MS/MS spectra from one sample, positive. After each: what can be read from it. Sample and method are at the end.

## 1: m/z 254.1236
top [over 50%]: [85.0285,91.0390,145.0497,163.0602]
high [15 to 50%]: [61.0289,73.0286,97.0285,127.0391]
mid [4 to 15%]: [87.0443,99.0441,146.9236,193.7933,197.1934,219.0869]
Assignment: C9H20NO7+; most likely C9H16O7 as [M+NH4]+. No structure assigned. tR 428 s.
Ranked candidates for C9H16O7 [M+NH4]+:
- 0.14 CC(=O)COC1OC(CO)C(O)C(O)C1O
- 0.08 2-(hydroxymethyl)-6-(oxiran-2-ylmethoxy)oxane-3,4,5-triol, OCC1OC(OCC2CO2)C(O)C(O)C1O
- 0.03 COC1COC2C(O1)OC(CO)C(O)C2O
- 0.75 other
Peak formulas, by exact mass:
- 61.0289 = C2H5O2+
- 73.0286 = C3H5O2+
- 85.0285 = C4H5O2+
- 87.0443 = C4H7O2+
- 91.0390 = C3H7O3+
- 97.0285 = C5H5O2+
- 99.0441 = C5H7O2+
- 127.0391 = C6H7O3+
- 145.0497 = C6H9O4+
- 163.0602 = C6H11O5+ (C3H9NO2 lost)
- 219.0869 = C9H15O6+ (H2O + NH3 lost)

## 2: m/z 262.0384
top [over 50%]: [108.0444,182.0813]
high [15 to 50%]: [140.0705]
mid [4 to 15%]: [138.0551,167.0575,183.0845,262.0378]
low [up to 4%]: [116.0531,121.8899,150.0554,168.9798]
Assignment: C9H12NO6S+; most likely C9H11NO6S as [M+H]+. No structure assigned. tR 42 s.
Ranked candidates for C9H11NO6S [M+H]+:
- 0.44 (4-acetamido-2-methoxyphenyl) hydrogen sulfate, COc1cc(NC(C)=O)ccc1OS(=O)(=O)O
- 0.08 COc1ccc(NC(C)=O)cc1OS(=O)(=O)O (in silico)
- 0.48 other
Peak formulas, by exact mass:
- 108.0444 = C6H6NO+
- 138.0551 = C7H8NO2+
- 140.0705 = C7H10NO2+
- 182.0813 = C9H12NO3+ (SO3 lost)
- 262.0378 = C9H12NO6S+ (precursor)

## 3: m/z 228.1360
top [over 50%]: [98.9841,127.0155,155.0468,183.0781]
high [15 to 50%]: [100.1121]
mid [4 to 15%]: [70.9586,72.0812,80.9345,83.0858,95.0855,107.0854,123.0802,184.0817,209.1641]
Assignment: C8H23NO4P+; most likely C8H19O4P as [M+NH4]+. No structure assigned. Class: Organic phosphoric acids and derivatives. tR 153 s.
Ranked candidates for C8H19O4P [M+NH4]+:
- 0.40 butyl diethyl phosphate, CCCCOP(=O)(OCC)OCC
- 0.03 diethyl 2-methylpropyl phosphate, CCOP(=O)(OCC)OCC(C)C
- 0.57 other
Peak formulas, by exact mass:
- 83.0858 = C6H11+
- 95.0855 = C7H11+
- 98.9841 = H4O4P+
- 107.0854 = C8H11+
- 123.0802 = C8H11O+
- 127.0155 = C2H8O4P+
- 155.0468 = C4H12O4P+ (C4H11N lost)
- 183.0781 = C6H16O4P+ (C2H7N lost)

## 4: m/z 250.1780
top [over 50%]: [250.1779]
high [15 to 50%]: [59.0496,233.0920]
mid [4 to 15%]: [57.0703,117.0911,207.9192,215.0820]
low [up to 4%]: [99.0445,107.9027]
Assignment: Composition C13H25NNaO2+; not identified further. Another ion of the same compound would help confirm this. tR 233 s.
Peak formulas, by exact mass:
- 57.0703 = C4H9+
- 59.0496 = C3H7O+
- 99.0445 = C5H7O2+
- 117.0911 = C6H13O2+
- 250.1779 = C13H25NNaO2+ (precursor)

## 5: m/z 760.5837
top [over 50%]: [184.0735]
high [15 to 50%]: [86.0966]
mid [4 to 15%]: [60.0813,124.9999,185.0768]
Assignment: PC 34:1, C42H82NO8P, [M+H]+; phosphatidylcholine by its class-specific fragments. tR 310 s.
Peak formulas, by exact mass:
- 60.0813 = C3H10N+
- 86.0966 = C5H12N+
- 124.9999 = C2H6O4P+
- 184.0735 = C5H15NO4P+

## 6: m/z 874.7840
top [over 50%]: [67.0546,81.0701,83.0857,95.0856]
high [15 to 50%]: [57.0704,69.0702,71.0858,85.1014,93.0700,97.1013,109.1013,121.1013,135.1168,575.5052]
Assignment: Composition C55H104NO6+; not identified further. Class: Glycerolipids. tR 490 s.
Peak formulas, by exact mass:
- 57.0704 = C4H9+
- 67.0546 = C5H7+
- 69.0702 = C5H9+
- 71.0858 = C5H11+
- 81.0701 = C6H9+
- 83.0857 = C6H11+
- 85.1014 = C6H13+
- 93.0700 = C7H9+
- 95.0856 = C7H11+
- 97.1013 = C7H13+
- 109.1013 = C8H13+
- 121.1013 = C9H13+
- 135.1168 = C10H15+
- 575.5052 = C37H67O4+

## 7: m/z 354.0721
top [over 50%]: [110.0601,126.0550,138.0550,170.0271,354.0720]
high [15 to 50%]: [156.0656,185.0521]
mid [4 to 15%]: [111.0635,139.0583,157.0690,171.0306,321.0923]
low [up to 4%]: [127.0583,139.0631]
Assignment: Level 3: C15H13F2N3O3S | [M+H]+ | 4'-O-Demethyl pantoprazole sulfide or isomer | COc1c(CSc2nc3ccc(OC(F)F)cc3[nH]2)[nH]ccc1=O. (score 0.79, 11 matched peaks). tR 183 s.
Peak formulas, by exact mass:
- 110.0601 = C6H8NO+
- 126.0550 = C6H8NO2+
- 138.0550 = C7H8NO2+
- 170.0271 = C7H8NO2S+
- 321.0923 = C15H13F2N3O3+•
- 354.0720 = C15H14F2N3O3S+ (precursor)

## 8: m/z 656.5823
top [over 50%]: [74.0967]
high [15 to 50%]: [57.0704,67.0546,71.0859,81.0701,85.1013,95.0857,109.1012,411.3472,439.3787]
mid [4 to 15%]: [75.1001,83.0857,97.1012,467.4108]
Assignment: Composition C39H78NO6+; not identified further. tR 408 s.
Peak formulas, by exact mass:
- 57.0704 = C4H9+
- 67.0546 = C5H7+
- 71.0859 = C5H11+
- 81.0701 = C6H9+
- 83.0857 = C6H11+
- 85.1013 = C6H13+
- 95.0857 = C7H11+
- 97.1012 = C7H13+
- 109.1012 = C8H13+
- 411.3472 = C25H47O4+
- 439.3787 = C27H51O4+
- 467.4108 = C29H55O4+

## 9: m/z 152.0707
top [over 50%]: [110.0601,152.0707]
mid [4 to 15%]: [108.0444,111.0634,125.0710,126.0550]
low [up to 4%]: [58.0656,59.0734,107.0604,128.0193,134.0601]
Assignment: Composition C8H10NO2+; not identified further. tR 45 s.
Peak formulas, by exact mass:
- 108.0444 = C6H6NO+ (C2H4O lost)
- 110.0601 = C6H8NO+ (C2H2O lost)
- 126.0550 = C6H8NO2+ (C2H2 lost)
- 152.0707 = C8H10NO2+ (precursor)

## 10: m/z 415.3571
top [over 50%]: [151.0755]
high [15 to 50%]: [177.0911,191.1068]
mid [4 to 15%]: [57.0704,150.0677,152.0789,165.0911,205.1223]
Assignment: Best ion formula, uncertain: C28H47O2+. tR 480 s.
Peak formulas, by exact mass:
- 57.0704 = C4H9+
- 151.0755 = C9H11O2+
- 165.0911 = C10H13O2+
- 177.0911 = C11H13O2+
- 191.1068 = C12H15O2+
- 205.1223 = C13H17O2+

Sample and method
Organism: Homo sapiens
MS platform: Q Exactive
Run details: material: human milk
Keywords: Human milk, Breastmilk
